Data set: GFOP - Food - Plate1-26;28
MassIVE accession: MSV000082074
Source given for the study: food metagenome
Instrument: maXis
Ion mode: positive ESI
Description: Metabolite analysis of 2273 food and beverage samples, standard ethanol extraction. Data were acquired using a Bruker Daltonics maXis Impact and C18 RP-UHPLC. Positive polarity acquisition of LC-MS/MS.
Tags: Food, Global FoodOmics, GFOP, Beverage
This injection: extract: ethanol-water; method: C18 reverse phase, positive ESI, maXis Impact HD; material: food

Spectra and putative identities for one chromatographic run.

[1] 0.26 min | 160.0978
68.051:20  70.067:38  79.056:21  80.051:33  81.058:74  82.066:24  94.066:162 [C6H8N+]  95.070:11  96.082:718 [C6H10N+]  97.086:54  114.092:999 [C6H12NO+]  115.096:69  142.087:88 [C7H12NO2+]  160.098:120 [C7H14NO3+ (precursor)]
C7H14NO3+; most likely C7H13NO3 as [M+H]+. No structure assigned.

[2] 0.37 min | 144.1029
82.067:705  83.069:64  84.083:59  98.060:265 [C5H8NO+]  98.098:999 [C6H12N+]  99.097:52  100.076:577 [C5H10NO+]  144.100:90
Ion formula C7H14NO2+; adduct and structure open.

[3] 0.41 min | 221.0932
103.055:18  104.050:34  120.081:18  130.066:999 [C9H8N+]  131.069:74  132.045:617 [C8H6NO+]  133.049:54  148.077:22  156.071:16  157.077:338 [C10H9N2+]  158.061:486 [C10H8NO+]  159.064:47  175.088:75 [C10H11N2O+]  203.081:26
C11H13N2O3+; most likely C11H12N2O3 as [M+H]+. No structure assigned.
Structure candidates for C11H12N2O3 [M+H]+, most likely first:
- Oxindolylalanine, NC(CC1C(=O)Nc2ccccc21)C(=O)O (39%)
- 2-amino-3-(3-hydroxyindol-3-yl)propanoic acid, NC(CC1(O)C=Nc2ccccc21)C(=O)O (5%)
- 2-(3-amino-2-oxo-3,4-dihydro-1H-quinolin-4-yl)acetic acid, NC1C(=O)Nc2ccccc2C1CC(=O)O (4%)
- NC1CC2(O)C(O)c3ccccc3N2C1=O (in silico) (3%)
- other (49%)

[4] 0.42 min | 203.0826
130.066:999 [C9H8N+]  131.069:105  156.065:43  157.077:439 [C10H9N2+]  158.084:52  159.070:37  185.070:34  203.084:67 [C11H11N2O2+ (precursor)]
C11H11N2O2+; most likely C11H10N2O2 as [M+H]+. No structure assigned.
Structure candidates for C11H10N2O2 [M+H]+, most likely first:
- Imino-tryptophan, N=C(Cc1c[nH]c2ccccc12)C(=O)O (10%)
- 2-(1H-1,4-benzodiazepin-3-yl)acetic acid, O=C(O)CC1=CNc2ccccc2C=N1 (3%)
- other (87%)

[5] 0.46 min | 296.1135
119.051:53 [C8H7O+]  151.076:437 [C9H11O2+]  166.073:72 [C5H12NO5+]  173.058:41  187.077:77 [C12H11O2+]  203.071:82 [C12H11O3+]  217.075:353 [C12H11NO3+•]  218.079:67  232.098:979 [C13H14NO3+]  233.098:171  250.108:999 [C13H16NO4+]  251.110:132  278.101:49  296.114:78 [C14H18NO6+ (precursor)]
C14H18NO6+; most likely C14H17NO6 as [M+H]+. No structure assigned.

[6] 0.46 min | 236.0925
135.045:37  151.076:47 [C9H11O2+]  162.056:252 [C9H8NO2+]  163.063:42  172.076:36  175.076:62 [C11H11O2+]  177.079:111 [C10H11NO2+•]  178.087:41 [C10H12NO2+]  190.087:216 [C11H12NO2+]  191.091:36  192.102:207 [C11H14NO2+]  218.082:999 [C12H12NO3+]  219.084:134  236.092:167 [C12H14NO4+ (precursor)]
C12H14NO4+; most likely C12H13NO4 as [M+H]+. No structure assigned.

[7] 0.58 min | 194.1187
91.056:188 [C7H7+]  115.055:519 [C9H7+]  116.062:66  117.071:999 [C9H9+]  118.074:81  119.050:72 [C8H7O+]  145.066:779 [C10H9O+]  146.070:84  150.061:62  151.076:138 [C9H11O2+]  155.061:77  162.069:138 [C10H10O2+•]  165.089:78  177.092:159 [C11H13O2+]
Level 2: Salsoline | C11H15NO2 | [M+H]+ | c12cc(O)c(OC)cc1C(C)NCC2 Could also be 6,7-Dimethoxy-1,2,3,4-tetrahydroisoquinoline (COc1cc2c(cc1OC)CNCC2).

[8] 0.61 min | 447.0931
123.045:999 [C7H7O2+]  124.048:86  177.019:336 [C9H5O4+]  178.024:35  194.119:34  219.030:81 [C11H7O5+]  285.079:34  299.055:101  311.055:36  317.065:39  339.052:51 [C18H11O7+]  341.068:49 [C18H13O7+]  401.087:71  447.093:61 [C21H19O11+ (precursor)]
Ion formula C21H19O11+; adduct and structure open.

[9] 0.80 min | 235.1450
72.082:21  91.056:118 [C7H7+]  119.050:419 [C8H7O+]  120.052:30  147.045:999 [C9H7O2+]  148.049:77  163.041:13
Level 3: C13H18N2O2 | [M+H]+ | Coumaroyl putrescin or isomer | C(=O)(C=Cc1ccc(O)cc1)NCCCCN

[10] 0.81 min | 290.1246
142.088:197 [C7H12NO2+]  152.072:147 [C8H10NO2+]  154.051:139 [C7H8NO3+]  156.066:118 [C7H10NO3+]  158.077:108  168.067:278 [C8H10NO3+]  170.079:132  182.044:118  196.061:170 [C9H10NO4+]  214.073:136 [C9H12NO5+]  228.087:999 [C10H14NO5+]  254.104:205 [C12H16NO5+]  272.112:147  290.128:190 [C12H20NO7+ (precursor)]
C12H20NO7+; most likely C12H19NO7 as [M+H]+. No structure assigned.
Structure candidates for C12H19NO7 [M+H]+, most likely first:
- COC1=C(NC(C(=O)O)C(C)O)CC(O)(CO)CC1=O (in silico) (10%)
- other (90%)

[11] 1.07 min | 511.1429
147.045:38  187.038:14  227.054:14  245.064:28  249.039:24  279.034:14  287.076:197 [C10H16NaO8+]  288.075:100  289.080:22  349.091:999 [C15H18NaO8+]  350.092:221  351.093:30  511.141:55 [C21H28NaO13+ (precursor)]
C21H28NaO13+; most likely C21H28O13 as [M+Na]+. No structure assigned.

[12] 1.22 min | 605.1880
123.044:248 [C7H7O2+]  137.061:21  255.064:21  273.076:352 [C15H13O5+]  274.081:58  285.078:82 [C16H13O5+]  291.087:999 [C15H15O6+]  292.091:188  303.086:30  315.086:40  407.114:100 [C23H19O7+]  408.116:25  425.122:74  426.126:25
C29H33O14+; most likely C29H32O14 as [M+H]+. No structure assigned.

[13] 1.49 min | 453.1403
85.029:31  123.045:320 [C7H7O2+]  124.050:29  139.040:999 [C7H7O3+]  140.044:99  147.045:122 [C9H7O2+]  163.039:49  165.055:102 [C9H9O3+]  181.051:42 [C9H9O4+]  189.057:28  205.050:37  207.066:72 [C11H11O4+]  273.078:60 [C15H13O5+]  291.086:130
C21H25O11+; most likely C21H24O11 as [M+H]+. No structure assigned. Class: Flavonoids.
Structure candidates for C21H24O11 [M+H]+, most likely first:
- Catechin 7-O-glucopyranoside, OCC1OC(Oc2cc(O)c3c(c2)OC(c2ccc(O)c(O)c2)C(O)C3)C(O)C(O)C1O (50%)
- Catechin-5-O-glucoside, OCC1OC(Oc2cc(O)cc3c2CC(O)C(c2ccc(O)c(O)c2)O3)C(O)C(O)C1O (17%)
- Catechin 4'-O-glucopyranoside, OCC1OC(Oc2ccc(C3Oc4cc(O)cc(O)c4CC3O)cc2O)C(O)C(O)C1O (7%)
- Catechin 3'-glucoside, OCC1OC(Oc2cc(C3Oc4cc(O)cc(O)c4CC3O)ccc2O)C(O)C(O)C1O (5%)
- other (21%)

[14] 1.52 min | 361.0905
91.055:48 [C7H7+]  119.050:220 [C8H7O+]  120.058:22  147.045:999 [C9H7O2+]  148.049:169  169.029:190  179.025:21  197.044:31 [C7H10NaO5+]  215.054:211 [C7H12NaO6+]  216.057:21  239.023:31  257.036:23  343.078:36  361.090:109 [C16H18NaO8+ (precursor)]
[M+Na]+ of C16H18O8. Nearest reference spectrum 1,3,4-trihydroxy-5-[(E)-3-(4-hydroxyphenyl)prop-2-enoyl]oxycyclohexane-1-carboxylic acid, O=C(C=Cc1ccc(O)cc1)OC1CC(O)(C(=O)O)CC(O)C1O; the fit is partial, so an isomer is as likely.

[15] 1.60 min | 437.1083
119.051:37  123.045:126 [C7H7O2+]  147.046:355 [C9H7O2+]  165.018:93  165.057:56  179.033:88  207.030:999 [C10H7O5+]  208.035:107  221.044:41  237.042:134 [C11H9O6+]  249.040:92 [C12H9O6+]  267.051:107 [C12H11O7+]  317.064:51  359.077:418 [C18H15O8+]
C20H21O11+; most likely C20H20O11 as [M+H]+. No structure assigned.

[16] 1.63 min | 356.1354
119.051:214 [C8H7O+]  120.046:182  124.992:56  143.004:42  147.045:999 [C9H7O2+]  148.048:75  161.013:36  163.039:73  189.007:33  203.023:39  239.028:34  249.028:39  257.034:162  267.040:38
Ion formula C16H22NO8+; adduct and structure open.
Structure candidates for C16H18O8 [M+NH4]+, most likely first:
- 4-P-Coumaroylquinic acid, O=C(C=Cc1ccc(O)cc1)OC1C(O)CC(O)(C(=O)O)CC1O (9%)
- O=C(C=Cc1ccc(O)cc1)OC1CC(O)(C(=O)O)CC(O)C1O (7%)
- other (84%)

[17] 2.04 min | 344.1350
85.031:30  98.977:18  119.050:107 [C8H7O+]  123.045:45 [C7H7O2+]  127.040:38 [C6H7O3+]  147.045:999 [C9H7O2+]  148.049:101  163.039:17  165.056:154 [C9H9O3+]  177.011:16  221.011:33  237.027:30  239.023:35  257.035:29
[M+NH4]+, C15H18O8, O=C(O)C=Cc1ccc(OC2OC(CO)C(O)C(O)C2O)cc1, 3-[4-[(2S,3R,4S,5S,6R)-3,4,5-trihydroxy-6-(hydroxymethyl)oxan-2-yl]oxyphenyl]prop-2-enoic acid [level 2] A positional isomer or stereoisomer could give the same spectrum.

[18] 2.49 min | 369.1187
117.035:104 [C8H5O+]  118.037:23  134.036:14  135.044:13  145.029:560 [C9H5O2+]  146.032:63  149.061:91 [C9H9O2+]  163.042:13  177.055:999 [C10H9O3+]  178.058:92  179.063:19  193.052:26
[M+H]+ of C17H20O9: 3-O-Feruloylquinic acid, COc1cc(C=CC(=O)OC2CC(O)(C(=O)O)CC(O)C2O)ccc1O, or an isomer much like it.
Structure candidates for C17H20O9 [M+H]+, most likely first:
- 3-O-Feruloylquinic acid, COc1cc(C=CC(=O)OC2CC(O)(C(=O)O)CC(O)C2O)ccc1O (41%)
- COc1ccc(C=CC(=O)OC2CC(O)(C(=O)O)CC(O)C2O)cc1O (8%)
- 4-Feruloylquinic acid, COc1cc(C=CC(=O)OC2C(O)CC(O)(C(=O)O)CC2O)ccc1O (4%)
- other (47%)

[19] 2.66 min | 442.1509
123.045:133 [C7H7O2+]  137.061:34  147.044:44  199.077:37  227.072:78 [C14H11O3+]  245.080:55  255.066:161 [C15H11O4+]  257.082:54 [C15H13O4+]  273.077:999 [C15H13O5+]  274.080:180  285.074:42  290.104:647 [C15H16NO5+]  291.109:94  407.112:40
Ion formula C23H24NO8+; adduct and structure open.

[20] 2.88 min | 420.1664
123.045:154 [C7H7O2+]  124.049:13  147.045:95 [C9H7O2+]  153.056:44 [C8H9O3+]  165.056:999 [C9H9O3+]  166.059:98  177.055:21  179.071:14  195.066:41 [C10H11O4+]  207.066:86 [C11H11O4+]  208.069:13  299.093:13  317.103:398 [C17H17O6+]  318.106:69
Ion formula C21H26NO8+; adduct and structure open.

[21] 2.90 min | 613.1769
121.030:999 [C7H5O2+]  163.041:420 [C9H7O3+]  261.041:399 [C13H9O6+]  291.050:320  303.051:257 [C15H11O7+]  321.061:301 [C15H13O8+]  339.072:554 [C15H15O9+]  345.061:290 [C17H13O8+]  363.073:274 [C17H15O9+]  379.082:264  393.081:284  423.093:347 [C19H19O11+]  441.103:285  457.111:321
C27H33O16+; most likely C27H32O16 as [M+H]+. No structure assigned.
Structure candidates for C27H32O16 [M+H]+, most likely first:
- O=C(CC(=O)c1c(O)c(C2OC(CO)C(O)C(O)C2O)c(O)c(C2OC(CO)C(O)C(O)C2O)c1O)c1ccc(O)cc1 (48%)
- O=C1CC(O)(c2ccc(O)cc2)Oc2c1c(O)c(C1OC(CO)C(O)C(O)C1O)c(O)c2C1OC(CO)C(O)C(O)C1O (11%)
- other (41%)

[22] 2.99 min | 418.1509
123.045:244 [C7H7O2+]  139.040:90 [C7H7O3+]  147.045:181 [C9H7O2+]  151.040:664 [C8H7O3+]  152.043:87  153.056:96 [C8H9O3+]  163.040:136 [C9H7O3+]  165.055:305 [C9H9O3+]  181.051:137 [C9H9O4+]  207.067:136 [C11H11O4+]  285.076:82  303.087:999 [C16H15O6+]  304.092:137  317.102:137
Ion formula C21H24NO8+; adduct and structure open.

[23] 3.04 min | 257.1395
103.054:34  105.071:199 [C8H9+]  106.074:26  115.055:26  122.038:90  124.052:28  133.066:299 [C9H9O+]  134.069:26  137.061:999 [C8H9O2+]  138.065:94  162.068:24  163.077:33  165.091:103  175.074:34
C13H21O5+; most likely C13H20O5 as [M+H]+. No structure assigned.
Structure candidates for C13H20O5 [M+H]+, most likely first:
- 2-[4-(3-Hydroxypropyl)-2-methoxyphenoxy]-1,3-propanediol, COc1cc(CCCO)ccc1OC(CO)CO (50%)
- other (50%)

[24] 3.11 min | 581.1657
123.045:260 [C7H7O2+]  124.048:23  139.040:855 [C7H7O3+]  140.043:72  147.045:83 [C9H7O2+]  151.040:24  163.040:23  165.056:210 [C9H9O3+]  169.051:32  207.066:93 [C11H11O4+]  249.077:27  273.077:48 [C15H13O5+]  291.087:999 [C15H15O6+]  292.091:171
Ion formula C30H29O12+; adduct and structure open. Class: Flavonoids.

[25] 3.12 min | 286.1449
107.050:999 [C7H7O+ hydroxybenzyl]  108.054:90  115.055:91 [C9H7+]  137.061:119 [C8H9O2+]  143.050:248 [C10H7O+]  145.066:131 [C10H9O+]  175.077:257 [C11H11O2+]  191.086:85 [C15H11+]  194.073:111 [C14H10O+•]  209.097:265 [C15H13O+]  237.092:304 [C16H13O2+]  238.097:79  254.095:136 [C16H14O3+•]  269.118:272 [C17H17O3+]
Putatively Coclaurine (C17H19NO3, [M+H]+): COc1cc2c(cc1O)C(Cc1ccc(O)cc1)NCC2

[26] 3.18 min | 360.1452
123.045:501 [C7H7O2+]  147.045:269 [C9H7O2+]  163.076:131 [C10H11O2+]  165.056:197 [C9H9O3+]  173.061:64 [C11H9O2+]  179.071:101 [C10H11O3+]  190.087:165 [C11H12NO2+]  191.072:999 [C11H11O3+]  192.074:108  203.071:90 [C12H11O3+]  208.098:219 [C11H14NO3+]  325.109:105 [C19H17O5+]  343.120:157 [C19H19O6+]  360.145:139 [C19H22NO6+ (precursor)]
Ion formula C19H22NO6+; adduct and structure open.

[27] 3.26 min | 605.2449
135.081:674 [C9H11O+]  187.113:448 [C13H15O+]  199.113:105 [C14H15O+]  203.107:159 [C13H15O2+]  215.107:526 [C14H15O2+]  216.110:86  217.121:141  227.108:158 [C15H15O2+]  233.118:999 [C14H17O3+]  234.122:164  245.118:770 [C15H17O3+]  246.123:98  263.129:778 [C15H19O4+]  264.133:184
C27H41O15+; most likely C27H40O15 as [M+H]+. No structure assigned.

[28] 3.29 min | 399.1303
109.029:18  117.033:49 [C8H5O+]  123.045:21  127.040:114 [C6H7O3+]  145.029:515 [C9H5O2+]  146.032:47  149.061:86 [C9H9O2+]  150.065:18  151.039:23  164.072:19  177.055:999 [C10H9O3+]  178.059:114  221.079:24  238.109:27
C18H23O10+; most likely C18H22O10 as [M+H]+. No structure assigned.

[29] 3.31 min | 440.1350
123.044:79 [C7H7O2+]  201.055:131 [C12H9O3+]  213.055:45 [C13H9O3+]  228.067:57 [C13H10NO3+]  242.082:117 [C14H12NO3+]  270.077:999 [C15H12NO4+]  271.081:191  272.092:217 [C12H16O7+•]  288.088:56 [C15H14NO5+]  380.114:45 [C21H18NO6+]  394.128:58  422.125:335 [C23H20NO7+]  423.126:80  440.134:39 [C23H22NO8+ (precursor)]
Ion formula C23H22NO8+; adduct and structure open.

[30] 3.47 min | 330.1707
137.060:513 [C8H9O2+ (piece *Cc1ccc(OC)c(O)c1)]  143.050:285 [C10H7O+]  151.077:91 [C9H11O2+]  175.076:247 [C11H11O2+]  177.080:93  178.086:44  192.103:999 [C11H14NO2+ (piece *C1c2cc(O)c(OC)cc2CCN1C)]  193.107:115  207.081:72  227.108:49 [C15H15O2+]  239.106:47  267.104:88 [C17H15O3+]  299.129:96 [C18H19O4+]  330.171:154 [C19H24NO4+ (precursor)]
[M+H]+, C19H23NO4, COc1ccc(CC2c3cc(O)c(OC)cc3CCN2C)cc1O, Reticuline [level 2]

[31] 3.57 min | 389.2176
107.086:217 [C8H11+]  123.082:298 [C8H11O+]  133.101:101  135.082:168 [C9H11O+]  135.118:129 [C10H15+]  137.097:999 [C9H13O+]  138.100:97  147.118:156 [C11H15+]  149.097:279 [C10H13O+]  153.091:218 [C9H13O2+]  161.134:140 [C12H17+]  189.129:112 [C13H17O+]  191.143:177 [C13H19O+]  209.155:163 [C13H21O2+]
Level 3: related to the [M+H]+ ion of 2-Cyclohexen-1-one, 4-[(1E)-3-(beta-D-glucopyranosyloxy)-4-hydroxy-1-buten-1-yl]-3,5,5-trimethyl-, (4R)-, CC1=C(C=CC(CO)OC2OC(CO)C(O)C(O)C2O)C(C)(C)CC(=O)C1, with +H2 (+2.0157 Da). Formula C19H32O8, [M+H]+. The scaffold is a hypothesis.

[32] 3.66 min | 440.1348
123.046:80 [C7H7O2+]  201.056:158 [C12H9O3+]  213.055:44 [C13H9O3+]  228.067:59 [C13H10NO3+]  242.082:118 [C14H12NO3+]  259.062:40  270.077:999 [C15H12NO4+]  271.081:192  272.092:202 [C12H16O7+•]  288.088:46 [C15H14NO5+]  380.113:44 [C21H18NO6+]  394.130:58 [C22H20NO6+]  422.125:306 [C23H20NO7+]  423.128:84
Ion formula C23H22NO8+; adduct and structure open.

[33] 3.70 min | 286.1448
107.050:999 [C7H7O+ hydroxybenzyl]  115.056:148 [C9H7+]  137.060:102 [C8H9O2+]  143.051:248 [C10H7O+]  145.065:119 [C10H9O+]  175.076:152 [C11H11O2+]  178.087:111 [C10H12NO2+ (piece *C1NCCc2cc(OC)c(O)cc21)]  194.073:91  209.097:282 [C15H13O+]  237.092:218 [C16H13O2+]  254.094:62  269.118:481 [C17H17O3+]  270.121:73  286.145:75 [C17H20NO3+ (precursor)]
Level 2: Coclaurine | C17H19NO3 | [M+H]+ | c12cc(O)c(OC)cc1CCNC2Cc1ccc(O)cc1
